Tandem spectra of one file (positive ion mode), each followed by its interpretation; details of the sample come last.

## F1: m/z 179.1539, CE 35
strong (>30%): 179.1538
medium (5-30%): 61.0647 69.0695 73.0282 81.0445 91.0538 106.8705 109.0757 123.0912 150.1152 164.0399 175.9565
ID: Composition C11H19N2+; not identified further. (p = 0.93). Observed at 148 s.
Chance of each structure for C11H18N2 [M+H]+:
- Cc1cnc(C)c(CCC(C)C)n1 (26%)
- 3-ethyl-6,6-dimethyl-1,4,5,7-tetrahydroindazole, CCc1n[nH]c2c1CCC(C)(C)C2 (4%)
- other (70%)
Assigned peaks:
- 179.1538 precursor
- 150.1152 C9H14N2+•
- 123.0912 C7H11N2+ (C4H8 lost)
- 109.0757 C6H9N2+ (C5H10 lost)
- 91.0538 C7H7+ (C4H12N2 lost)
- 81.0445 C4H5N2+ (C7H14 lost)
- 69.0695 C5H9+

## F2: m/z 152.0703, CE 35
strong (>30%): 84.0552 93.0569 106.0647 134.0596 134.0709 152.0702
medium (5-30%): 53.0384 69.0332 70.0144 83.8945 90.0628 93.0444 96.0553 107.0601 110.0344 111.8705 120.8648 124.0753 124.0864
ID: C8H10NO2+; most likely C8H9NO2 as [M+H]+. No structure assigned. (p = 0.96). Observed at 149 s.
Chance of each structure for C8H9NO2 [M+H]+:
- 3-(3-pyridinyl)propanoic acid, O=C(O)CCc1cccnc1 (21%)
- other (79%)
Assigned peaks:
- 152.0702 precursor
- 134.0596 C8H8NO+ (H2O lost)
- 124.0753 C7H10NO+ (CO lost)
- 106.0647 C7H8N+ (CH2O2 lost)
- 93.0569 C6H7N+•
- 69.0332 C4H5O+ (C4H5NO lost)
- 53.0384 C4H5+ (C4H5NO2 lost)

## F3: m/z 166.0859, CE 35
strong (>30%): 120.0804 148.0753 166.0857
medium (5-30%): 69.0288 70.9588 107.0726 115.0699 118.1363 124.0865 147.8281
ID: C9H12NO2+; most likely C9H11NO2 as [M+H]+. No structure assigned. (p = 0.95). Observed at 150 s.
Chance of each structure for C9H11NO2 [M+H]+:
- Atrolactamide, CC(O)(C(N)=O)c1ccccc1 (18%)
- other (82%)
Assigned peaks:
- 166.0857 precursor
- 148.0753 C9H10NO+ (H2O lost)
- 120.0804 C8H10N+ (CH2O2 lost)
- 107.0726 C7H9N+•

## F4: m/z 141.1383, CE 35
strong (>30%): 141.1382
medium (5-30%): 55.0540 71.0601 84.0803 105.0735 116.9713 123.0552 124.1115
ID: Composition C8H17N2+; not identified further. (p = 0.95). Observed at 155 s.
Chance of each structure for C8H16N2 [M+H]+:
- 3,4,5,6-Tetrahydro-3,3,6,6-tetramethylpyridazine, CC1(C)CCC(C)(C)N=N1 (14%)
- 3-pentan-2-yliminoprop-1-en-1-amine, CCCC(C)N=CC=CN (6%)
- 4,4-dimethylcyclohexene-1,2-diamine, CC1(C)CCC(N)=C(N)C1 (4%)
- other (76%)
Assigned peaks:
- 141.1382 precursor
- 124.1115 C8H14N+ (NH3 lost)
- 84.0803 C5H10N+ (C3H7N lost)
- 71.0601 C3H7N2+ (C5H10 lost)
- 55.0540 C4H7+ (C4H10N2 lost)

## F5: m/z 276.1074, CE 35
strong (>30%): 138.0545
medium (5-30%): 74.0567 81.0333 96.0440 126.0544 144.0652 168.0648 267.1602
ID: Composition C11H18NO7+; not identified further. (p = 1.00). Observed at 191 s.
Assigned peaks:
- 168.0648 C8H10NO3+
- 144.0652 C6H10NO3+
- 138.0545 C7H8NO2+
- 126.0544 C6H8NO2+
- 96.0440 C5H6NO+
- 81.0333 C5H5O+

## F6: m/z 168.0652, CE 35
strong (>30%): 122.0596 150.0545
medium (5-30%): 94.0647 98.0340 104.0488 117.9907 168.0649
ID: Composition C8H10NO3+; not identified further. (p = 1.00). Observed at 182 s.
Assigned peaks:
- 168.0649 precursor
- 150.0545 C8H8NO2+ (H2O lost)
- 122.0596 C7H8NO+ (CH2O2 lost)
- 104.0488 C7H6N+ (CH2O2 + H2O lost)
- 94.0647 C6H8N+ (C2H2O3 lost)

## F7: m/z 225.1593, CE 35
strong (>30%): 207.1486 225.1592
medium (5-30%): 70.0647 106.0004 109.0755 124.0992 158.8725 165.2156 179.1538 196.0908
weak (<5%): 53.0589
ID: C12H21N2O2+; most likely C12H20N2O2 as [M+H]+. No structure assigned. (p = 0.87). Observed at 180 s.
Assigned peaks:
- 225.1592 precursor
- 207.1486 C12H19N2O+ (H2O lost)
- 179.1538 C11H19N2+ (CH2O2 lost)
- 109.0755 C6H9N2+
- 70.0647 C4H8N+

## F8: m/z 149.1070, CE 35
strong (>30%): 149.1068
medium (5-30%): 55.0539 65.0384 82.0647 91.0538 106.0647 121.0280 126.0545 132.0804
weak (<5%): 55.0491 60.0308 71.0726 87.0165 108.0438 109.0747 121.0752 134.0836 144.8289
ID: Composition C9H13N2+; not identified further. (p = 1.00). Observed at 181 s.
Chance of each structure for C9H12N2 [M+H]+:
- benzyl(ethyl)diazene, CCN=NCc1ccccc1 (5%)
- 7-Methyl-1,2,3,4-tetrahydro-1,8-naphthyridine, Cc1ccc2c(n1)NCCC2 (5%)
- other (90%)
Assigned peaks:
- 149.1068 precursor
- 132.0804 C9H10N+ (NH3 lost)
- 121.0752 C7H9N2+ (C2H4 lost)
- 109.0747 C6H9N2+ (C3H4 lost)
- 106.0647 C7H8N+ (C2H5N lost)
- 91.0538 C7H7+ (C2H6N2 lost)
- 82.0647 C5H8N+ (C4H5N lost)
- 65.0384 C5H5+ (C4H8N2 lost)
- 55.0539 C4H7+ (C5H6N2 lost)

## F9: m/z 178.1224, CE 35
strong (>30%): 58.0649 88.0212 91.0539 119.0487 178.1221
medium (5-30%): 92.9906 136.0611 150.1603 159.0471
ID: Composition C11H16NO+; not identified further. (p = 1.00). Observed at 140 s.
Chance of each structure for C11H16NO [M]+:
- trimethyl(phenacyl)azanium, C[N+](C)(C)CC(=O)c1ccccc1 (31%)
- other (69%)
Assigned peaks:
- 178.1221 precursor
- 119.0487 C8H7O+ (C3H9N lost)
- 91.0539 C7H7+ (C4H9NO lost)
- 58.0649 C3H8N+

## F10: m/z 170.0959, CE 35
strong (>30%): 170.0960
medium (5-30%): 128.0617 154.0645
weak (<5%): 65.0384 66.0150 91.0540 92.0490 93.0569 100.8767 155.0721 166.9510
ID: Composition C12H12N+; not identified further. (p = 1.00). Observed at 164 s.
Assigned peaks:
- 170.0960 precursor
- 155.0721 C11H9N+•
- 154.0645 C11H8N+ (CH4 lost)
- 128.0617 C10H8+•
- 93.0569 C6H7N+•
- 92.0490 C6H6N+ (C6H6 lost)
- 91.0540 C7H7+ (C5H5N lost)
- 65.0384 C5H5+

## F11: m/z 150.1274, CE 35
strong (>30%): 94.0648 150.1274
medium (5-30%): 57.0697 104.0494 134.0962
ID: Composition C10H16N+; not identified further. (p = 0.99). Observed at 151 s.
Assigned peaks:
- 150.1274 precursor
- 134.0962 C9H12N+ (CH4 lost)
- 94.0648 C6H8N+ (C4H8 lost)
- 57.0697 C4H9+ (C6H7N lost)

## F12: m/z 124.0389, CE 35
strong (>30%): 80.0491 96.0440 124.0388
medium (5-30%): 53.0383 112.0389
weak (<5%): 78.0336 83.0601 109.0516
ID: Composition C6H6NO2+; not identified further. Class: Pyridines and derivatives. (p = 1.00). Observed at 175 s.
Assigned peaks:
- 124.0388 precursor
- 96.0440 C5H6NO+ (CO lost)
- 80.0491 C5H6N+ (CO2 lost)
- 78.0336 C5H4N+ (CH2O2 lost)
- 53.0383 C4H5+ (C2HNO2 lost)

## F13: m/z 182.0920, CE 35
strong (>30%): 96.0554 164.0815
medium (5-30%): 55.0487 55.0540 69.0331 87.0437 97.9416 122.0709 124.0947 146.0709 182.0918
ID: Composition C8H12N3O2+; not identified further. (p = 1.00). Observed at 135 s.
Assigned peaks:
- 182.0918 precursor
- 164.0815 C8H10N3O+ (H2O lost)
- 146.0709 C8H8N3+ (2 H2O lost)
- 122.0709 C6H8N3+ (C2H4O2 lost)
- 96.0554 C4H6N3+ (C4H6O2 lost)
- 87.0437 C4H7O2+ (C4H5N3 lost)
- 69.0331 C4H5O+
- 55.0540 C4H7+

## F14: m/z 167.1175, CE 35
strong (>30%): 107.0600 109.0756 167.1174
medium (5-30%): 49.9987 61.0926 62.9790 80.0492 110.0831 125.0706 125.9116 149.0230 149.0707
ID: Composition C9H15N2O+; not identified further. (p = 0.99). Observed at 185 s.
Assigned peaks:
- 167.1174 precursor
- 125.0706 C6H9N2O+ (C3H6 lost)
- 109.0756 C6H9N2+ (C3H6O lost)
- 107.0600 C6H7N2+ (C3H8O lost)
- 80.0492 C5H6N+ (C4H9NO lost)

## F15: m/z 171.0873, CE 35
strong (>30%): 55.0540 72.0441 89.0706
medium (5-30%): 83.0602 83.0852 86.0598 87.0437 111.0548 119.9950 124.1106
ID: Composition C6H11N4O2+; not identified further. (p = 0.95). Observed at 157 s.
Assigned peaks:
- 111.0548 C5H7N2O+ (CH4N2O lost)
- 89.0706 C3H9N2O+ (C3H2N2O lost)
- 87.0437 C4H7O2+ (C2H4N4 lost)
- 86.0598 C4H8NO+ (C2H3N3O lost)
- 83.0602 C4H7N2+ (C2H4N2O2 lost)
- 72.0441 C3H6NO+ (C3H5N3O lost)
- 55.0540 C4H7+

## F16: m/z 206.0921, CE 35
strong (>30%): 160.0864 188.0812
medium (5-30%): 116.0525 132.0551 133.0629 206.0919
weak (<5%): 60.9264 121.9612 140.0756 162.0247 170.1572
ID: C10H12N3O2+; most likely C10H11N3O2 as [M+H]+. No structure assigned. (p = 0.99). Observed at 189 s.
Chance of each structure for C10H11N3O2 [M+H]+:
- 4-(1H-imidazo[4,5-b]pyridin-2-yl)butanoic acid, O=C(O)CCCc1nc2ncccc2[nH]1 (46%)
- other (54%)
Assigned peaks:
- 206.0919 precursor
- 188.0812 C10H10N3O+ (H2O lost)
- 160.0864 C9H10N3+ (CH2O2 lost)
- 133.0629 C7H7N3+•
- 132.0551 C7H6N3+ (C3H6O2 lost)

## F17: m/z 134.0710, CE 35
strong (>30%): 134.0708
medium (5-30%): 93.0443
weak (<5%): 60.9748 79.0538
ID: Composition C7H8N3+; not identified further. (p = 0.99). Observed at 166 s.
Assigned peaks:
- 134.0708 precursor
- 93.0443 C5H5N2+ (C2H3N lost)
- 79.0538 C6H7+ (CHN3 lost)

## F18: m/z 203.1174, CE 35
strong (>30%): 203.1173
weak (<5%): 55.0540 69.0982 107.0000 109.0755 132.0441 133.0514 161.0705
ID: Composition C12H15N2O+; not identified further. (p = 0.94). Observed at 179 s.
Assigned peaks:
- 203.1173 precursor
- 161.0705 C9H9N2O+ (C3H6 lost)
- 133.0514 C8H7NO+•
- 132.0441 C8H6NO+ (C4H9N lost)
- 109.0755 C6H9N2+ (C6H6O lost)
- 55.0540 C4H7+

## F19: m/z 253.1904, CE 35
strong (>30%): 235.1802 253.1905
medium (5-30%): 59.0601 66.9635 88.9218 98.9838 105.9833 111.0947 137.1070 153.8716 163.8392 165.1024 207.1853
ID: Composition C14H25N2O2+; not identified further. (p = 0.92). Observed at 151 s.
Assigned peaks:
- 253.1905 precursor
- 235.1802 C14H23N2O+ (H2O lost)
- 207.1853 C13H23N2+ (CH2O2 lost)
- 165.1024 C9H13N2O+ (C5H12O lost)
- 137.1070 C8H13N2+
- 59.0601 C2H7N2+

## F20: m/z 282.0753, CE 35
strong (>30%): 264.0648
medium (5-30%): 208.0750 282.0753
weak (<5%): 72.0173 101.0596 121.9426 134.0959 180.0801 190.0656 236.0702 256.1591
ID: C16H12NO4+; most likely C16H11NO4 as [M+H]+. No structure assigned. (p = 0.96). Observed at 145 s.
Assigned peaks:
- 282.0753 precursor
- 264.0648 C16H10NO3+ (H2O lost)
- 208.0750 C14H10NO+ (C2H2O3 lost)

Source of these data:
Organism: Homo sapiens
Instrument: Obitrap ID-X Tribrid
Method: HILIC, positive ESI, metabolomics
Clinical group: deceased body donor
Time: 219 days post-mortem
Decomposition stage: Skeletonised
Material: tibial bone
Dataset: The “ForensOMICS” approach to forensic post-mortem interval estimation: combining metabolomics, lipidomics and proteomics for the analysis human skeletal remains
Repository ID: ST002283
